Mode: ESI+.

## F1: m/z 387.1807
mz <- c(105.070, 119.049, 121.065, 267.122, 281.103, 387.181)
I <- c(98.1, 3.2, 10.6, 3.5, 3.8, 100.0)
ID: The ion is C22H27O6+. Retention 27 s.
Peak formulas, by exact mass: m/z 105.070 C8H9+; m/z 121.065 C8H9O+; m/z 387.181 C22H27O6+ precursor

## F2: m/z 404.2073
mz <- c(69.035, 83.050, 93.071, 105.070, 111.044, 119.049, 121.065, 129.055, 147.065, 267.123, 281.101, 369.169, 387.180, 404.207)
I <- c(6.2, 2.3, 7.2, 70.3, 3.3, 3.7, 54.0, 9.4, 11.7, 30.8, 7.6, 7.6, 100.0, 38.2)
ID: C22H30NO6+; most likely C22H26O6 as [M+NH4]+. No structure assigned. Retention 27 s.
Peak formulas, by exact mass: m/z 93.071 C7H9+; m/z 105.070 C8H9+; m/z 121.065 C8H9O+; m/z 129.055 C6H9O3+; m/z 147.065 C6H11O4+; m/z 267.123 C14H19O5+; m/z 281.101 C14H17O6+; m/z 369.169 C22H25O5+ loss of H2O + NH3; m/z 387.180 C22H27O6+ loss of NH3; m/z 404.207 C22H30NO6+ precursor
Candidates for C22H26O6 [M+NH4]+, with the chance of each: 0.47 Cc1ccc(C2OC3COC(c4ccc(C)cc4)OC3C(C(O)CO)O2)cc1; 0.06 Cc1cccc(C2OC3COC(c4cccc(C)c4)OC3C(C(O)CO)O2)c1; 0.05 Cc1ccccc1C1OC2COC(c3ccccc3C)OC2C(C(O)CO)O1; 0.04 Cc1ccc(C2OCC(C3OC(c4ccc(C)cc4)OC3C(O)CO)O2)cc1; 0.38 not listed

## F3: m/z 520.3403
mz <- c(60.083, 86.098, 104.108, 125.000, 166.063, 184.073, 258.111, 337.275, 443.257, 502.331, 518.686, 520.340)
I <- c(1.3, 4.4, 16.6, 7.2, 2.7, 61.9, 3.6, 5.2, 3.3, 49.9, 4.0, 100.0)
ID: LPC 18:2, C26H50NO7P, [M+H]+; lysophosphatidylcholine by its class-specific fragments. Double-bond position and branching are not determined. Retention 76 s.
Peak formulas, by exact mass: m/z 104.108 C5H14NO+; m/z 125.000 C2H6O4P+; m/z 166.063 C5H13NO3P+; m/z 184.073 C5H15NO4P+; m/z 337.275 C21H37O3+; m/z 443.257 C23H40O6P+ loss of C3H11NO; m/z 502.331 C26H49NO6P+ loss of H2O; m/z 520.340 C26H51NO7P+ precursor

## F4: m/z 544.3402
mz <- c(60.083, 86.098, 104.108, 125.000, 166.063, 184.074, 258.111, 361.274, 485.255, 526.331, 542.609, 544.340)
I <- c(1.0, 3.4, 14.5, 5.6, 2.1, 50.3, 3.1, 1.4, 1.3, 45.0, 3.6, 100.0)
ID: Fragments are those of a lysophosphatidylcholine. Mass fits LPC 20:4, C28H50NO7P, as [M+H]+. Retention 76 s.
Peak formulas, by exact mass: m/z 104.108 C5H14NO+; m/z 125.000 C2H6O4P+; m/z 166.063 C5H13NO3P+; m/z 184.074 C5H15NO4P+; m/z 526.331 C28H49NO6P+ loss of H2O; m/z 544.340 C28H51NO7P+ precursor

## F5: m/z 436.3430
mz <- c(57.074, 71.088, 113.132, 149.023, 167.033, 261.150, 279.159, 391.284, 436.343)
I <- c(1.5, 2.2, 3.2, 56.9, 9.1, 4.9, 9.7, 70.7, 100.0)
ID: C26H46NO4+; most likely C26H42O4 as [M+NH4]+. No structure assigned. Class: Benzene and substituted derivatives. Retention 207 s.
Peak formulas, by exact mass: m/z 113.132 C8H17+; m/z 149.023 C8H5O3+; m/z 167.033 C8H7O4+; m/z 279.159 C16H23O4+; m/z 391.284 C24H39O4+ loss of C2H7N; m/z 436.343 C26H46NO4+ precursor

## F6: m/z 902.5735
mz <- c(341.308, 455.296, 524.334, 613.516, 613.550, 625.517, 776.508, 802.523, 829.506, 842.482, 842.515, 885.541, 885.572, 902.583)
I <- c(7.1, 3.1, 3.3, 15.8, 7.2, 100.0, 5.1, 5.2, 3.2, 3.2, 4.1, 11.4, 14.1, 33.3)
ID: Lipid: PI 38:5 (C47H81O13P, [M+NH4]+). Only the total of carbons and double bonds is known. Retention 329 s.
Peak formulas, by exact mass: m/z 776.508 C40H75NO11P+; m/z 802.523 C42H77NO11P+; m/z 842.515 C44H77NO12P+ loss of C3H8O; m/z 902.583 C47H85NO13P+ precursor

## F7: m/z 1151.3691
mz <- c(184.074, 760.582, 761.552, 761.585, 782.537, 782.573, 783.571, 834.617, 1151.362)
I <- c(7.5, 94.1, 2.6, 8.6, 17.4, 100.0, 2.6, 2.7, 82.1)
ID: Unknown. Retention 406 s.

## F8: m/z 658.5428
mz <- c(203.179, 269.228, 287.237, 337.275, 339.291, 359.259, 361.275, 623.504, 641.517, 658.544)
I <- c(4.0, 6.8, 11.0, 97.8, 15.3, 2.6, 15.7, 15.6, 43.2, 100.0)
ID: Lipid: DG 18:2_20:4 (C41H68O5, [M+NH4]+). Retention 432 s.
Peak formulas, by exact mass: m/z 203.179 C15H23+; m/z 269.228 C20H29+; m/z 287.237 C20H31O+; m/z 337.275 C21H37O3+; m/z 339.291 C21H39O3+; m/z 361.275 C23H37O3+; m/z 623.504 C41H67O4+ loss of H2O + NH3; m/z 641.517 C41H69O5+ loss of NH3; m/z 658.544 C41H72NO5+ precursor

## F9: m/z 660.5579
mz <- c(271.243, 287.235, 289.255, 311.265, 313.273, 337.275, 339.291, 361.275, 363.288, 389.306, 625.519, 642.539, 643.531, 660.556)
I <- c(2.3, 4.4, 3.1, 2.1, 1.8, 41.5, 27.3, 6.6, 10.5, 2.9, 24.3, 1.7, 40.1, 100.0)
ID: Level 3: DG 38:5 | C41H70O5 | [M+NH4]+. Retention 448 s.
Peak formulas, by exact mass: m/z 271.243 C20H31+; m/z 287.235 C20H31O+; m/z 289.255 C20H33O+; m/z 313.273 C19H37O3+; m/z 337.275 C21H37O3+; m/z 339.291 C21H39O3+; m/z 361.275 C23H37O3+; m/z 363.288 C23H39O3+; m/z 389.306 C25H41O3+; m/z 625.519 C41H69O4+ loss of H2O + NH3; m/z 643.531 C41H71O5+ loss of NH3; m/z 660.556 C41H74NO5+ precursor

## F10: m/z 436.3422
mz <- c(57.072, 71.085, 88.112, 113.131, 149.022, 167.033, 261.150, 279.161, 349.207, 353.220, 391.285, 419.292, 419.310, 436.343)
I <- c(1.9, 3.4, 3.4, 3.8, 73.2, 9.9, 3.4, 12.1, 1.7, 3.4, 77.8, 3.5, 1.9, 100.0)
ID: C26H46NO4+; most likely C26H42O4 as [M+NH4]+. No structure assigned. Class: Benzene and substituted derivatives. Retention 470 s.
Peak formulas, by exact mass: m/z 71.085 C5H11+; m/z 113.131 C8H17+; m/z 149.022 C8H5O3+; m/z 167.033 C8H7O4+; m/z 279.161 C16H23O4+; m/z 391.285 C24H39O4+ loss of C2H7N; m/z 436.343 C26H46NO4+ precursor

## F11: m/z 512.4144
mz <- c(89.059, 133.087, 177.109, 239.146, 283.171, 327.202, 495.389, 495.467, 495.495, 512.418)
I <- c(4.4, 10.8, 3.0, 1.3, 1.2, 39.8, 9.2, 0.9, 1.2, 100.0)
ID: C26H58NO8+; most likely C26H54O8 as [M+NH4]+. No structure assigned. Class: Organooxygen compounds. Retention 475 s.
Peak formulas, by exact mass: m/z 89.059 C4H9O2+; m/z 133.087 C6H13O3+; m/z 327.202 C14H31O8+; m/z 495.389 C26H55O8+ loss of NH3; m/z 512.418 C26H58NO8+ precursor
Candidates for C26H54O8 [M+NH4]+, with the chance of each: 0.14 Dodecylheptaglycol, CCCCCCCCCCCCOCCOCCOCCOCCOCCOCCOCCO; 0.07 CCCCCCCCCCC(C)OCCOCCOCCOCCOCCOCCOCCO (in silico); 0.06 CCCCCCCC(CCCC)OCCOCCOCCOCCOCCOCCOCCO; 0.73 not listed

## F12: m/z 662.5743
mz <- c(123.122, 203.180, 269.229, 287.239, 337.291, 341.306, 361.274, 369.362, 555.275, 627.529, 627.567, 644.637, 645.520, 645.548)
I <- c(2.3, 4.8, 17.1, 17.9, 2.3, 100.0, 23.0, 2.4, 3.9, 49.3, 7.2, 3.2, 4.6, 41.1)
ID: [M+NH4]+ of DG 18:0_20:4, C41H72O5 (rule-based lipid annotation). Retention 486 s.
Peak formulas, by exact mass: m/z 203.180 C15H23+; m/z 287.239 C20H31O+; m/z 341.306 C21H41O3+; m/z 361.274 C23H37O3+; m/z 645.548 C41H73O5+ loss of NH3

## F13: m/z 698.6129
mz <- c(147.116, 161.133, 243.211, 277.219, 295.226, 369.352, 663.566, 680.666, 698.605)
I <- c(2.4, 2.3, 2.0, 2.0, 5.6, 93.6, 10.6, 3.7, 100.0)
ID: C45H80NO4+; most likely C45H76O4 as [M+NH4]+. No structure assigned. Class: Steroids and steroid derivatives. Retention 514 s.
Peak formulas, by exact mass: m/z 295.226 C18H31O3+; m/z 369.352 C27H45+; m/z 663.566 C45H75O3+ loss of H2O + NH3; m/z 698.605 C45H80NO4+ precursor

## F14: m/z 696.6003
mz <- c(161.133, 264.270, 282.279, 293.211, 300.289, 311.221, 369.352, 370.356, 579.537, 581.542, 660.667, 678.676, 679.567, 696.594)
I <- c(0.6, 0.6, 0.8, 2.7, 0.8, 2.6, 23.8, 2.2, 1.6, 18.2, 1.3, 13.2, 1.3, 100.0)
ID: The ion is C45H78NO4+. Class: Steroids and steroid derivatives. Retention 546 s.
Peak formulas, by exact mass: m/z 293.211 C18H29O3+; m/z 311.221 C18H31O4+; m/z 369.352 C27H45+; m/z 579.537 C37H71O4+; m/z 679.567 C45H75O4+ loss of NH3; m/z 696.594 C45H78NO4+ precursor

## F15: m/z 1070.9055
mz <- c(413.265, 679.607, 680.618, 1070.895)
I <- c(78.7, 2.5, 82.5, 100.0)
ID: Unassigned. Retention 556 s.

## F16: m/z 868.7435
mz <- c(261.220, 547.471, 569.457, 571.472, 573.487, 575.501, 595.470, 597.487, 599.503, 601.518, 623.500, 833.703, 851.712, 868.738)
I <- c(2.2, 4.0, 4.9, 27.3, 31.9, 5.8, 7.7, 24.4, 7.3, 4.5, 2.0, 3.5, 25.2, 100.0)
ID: Lipid: TG 52:6 (C55H94O6, [M+NH4]+). Retention 588 s.
Peak formulas, by exact mass: m/z 261.220 C18H29O+; m/z 547.471 C35H63O4+; m/z 569.457 C37H61O4+; m/z 571.472 C37H63O4+; m/z 573.487 C37H65O4+; m/z 575.501 C37H67O4+; m/z 595.470 C39H63O4+; m/z 597.487 C39H65O4+; m/z 599.503 C39H67O4+; m/z 601.518 C39H69O4+; m/z 623.500 C41H67O4+; m/z 833.703 C55H93O5+ loss of H2O + NH3; m/z 851.712 C55H95O6+ loss of NH3; m/z 868.738 C55H98NO6+ precursor

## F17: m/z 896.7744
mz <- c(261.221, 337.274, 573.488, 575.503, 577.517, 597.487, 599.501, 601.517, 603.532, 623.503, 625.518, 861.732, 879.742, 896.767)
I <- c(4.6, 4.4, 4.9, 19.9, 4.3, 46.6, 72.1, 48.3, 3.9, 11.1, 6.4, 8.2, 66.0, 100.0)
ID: [M+NH4]+ of TG 54:6, C57H98O6 (rule-based lipid annotation). Retention 603 s.
Peak formulas, by exact mass: m/z 261.221 C18H29O+; m/z 337.274 C21H37O3+; m/z 573.488 C37H65O4+; m/z 575.503 C37H67O4+; m/z 577.517 C37H69O4+; m/z 597.487 C39H65O4+; m/z 599.501 C39H67O4+; m/z 601.517 C39H69O4+; m/z 603.532 C39H71O4+; m/z 623.503 C41H67O4+; m/z 625.518 C41H69O4+; m/z 861.732 C57H97O5+ loss of H2O + NH3; m/z 879.742 C57H99O6+ loss of NH3; m/z 896.767 C57H102NO6+ precursor

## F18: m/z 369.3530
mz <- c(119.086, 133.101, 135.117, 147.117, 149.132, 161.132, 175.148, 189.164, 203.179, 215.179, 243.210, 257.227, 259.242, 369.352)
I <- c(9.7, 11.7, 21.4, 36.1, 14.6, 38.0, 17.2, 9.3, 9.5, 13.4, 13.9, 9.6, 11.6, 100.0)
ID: The ion is C27H45+. Class: Steroids and steroid derivatives. Retention 636 s.
Peak formulas, by exact mass: m/z 119.086 C9H11+; m/z 133.101 C10H13+; m/z 135.117 C10H15+; m/z 147.117 C11H15+; m/z 149.132 C11H17+; m/z 161.132 C12H17+; m/z 175.148 C13H19+; m/z 189.164 C14H21+; m/z 203.179 C15H23+; m/z 215.179 C16H23+; m/z 243.210 C18H27+; m/z 257.227 C19H29+; m/z 259.242 C19H31+; m/z 369.352 C27H45+ precursor

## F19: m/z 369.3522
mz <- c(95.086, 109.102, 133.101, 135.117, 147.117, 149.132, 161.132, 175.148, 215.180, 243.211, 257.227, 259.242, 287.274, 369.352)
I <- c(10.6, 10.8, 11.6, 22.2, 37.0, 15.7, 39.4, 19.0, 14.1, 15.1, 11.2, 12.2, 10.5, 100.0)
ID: The ion is C27H45+. Class: Steroids and steroid derivatives. Retention 659 s.
Peak formulas, by exact mass: m/z 95.086 C7H11+; m/z 109.102 C8H13+; m/z 133.101 C10H13+; m/z 135.117 C10H15+; m/z 147.117 C11H15+; m/z 149.132 C11H17+; m/z 161.132 C12H17+; m/z 175.148 C13H19+; m/z 215.180 C16H23+; m/z 243.211 C18H27+; m/z 257.227 C19H29+; m/z 259.242 C19H31+; m/z 287.274 C21H35+ loss of C6H10; m/z 369.352 C27H45+ precursor

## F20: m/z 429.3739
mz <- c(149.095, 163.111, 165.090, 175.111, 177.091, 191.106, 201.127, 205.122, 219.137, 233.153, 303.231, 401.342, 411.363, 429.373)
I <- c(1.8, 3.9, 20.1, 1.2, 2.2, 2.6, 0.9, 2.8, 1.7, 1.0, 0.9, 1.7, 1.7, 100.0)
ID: The ion is C29H49O2+. Class: Prenol lipids. Retention 716 s.
Peak formulas, by exact mass: m/z 149.095 C10H13O+; m/z 163.111 C11H15O+; m/z 165.090 C10H13O2+; m/z 175.111 C12H15O+; m/z 177.091 C11H13O2+; m/z 191.106 C12H15O2+; m/z 201.127 C14H17O+; m/z 205.122 C13H17O2+; m/z 219.137 C14H19O2+; m/z 233.153 C15H21O2+; m/z 303.231 C20H31O2+; m/z 401.342 C27H45O2+ loss of C2H4; m/z 411.363 C29H47O+ loss of H2O; m/z 429.373 C29H49O2+ precursor

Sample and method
Species: Rattus norvegicus
Method: RP LC-QTOF
Material: plasma
Title: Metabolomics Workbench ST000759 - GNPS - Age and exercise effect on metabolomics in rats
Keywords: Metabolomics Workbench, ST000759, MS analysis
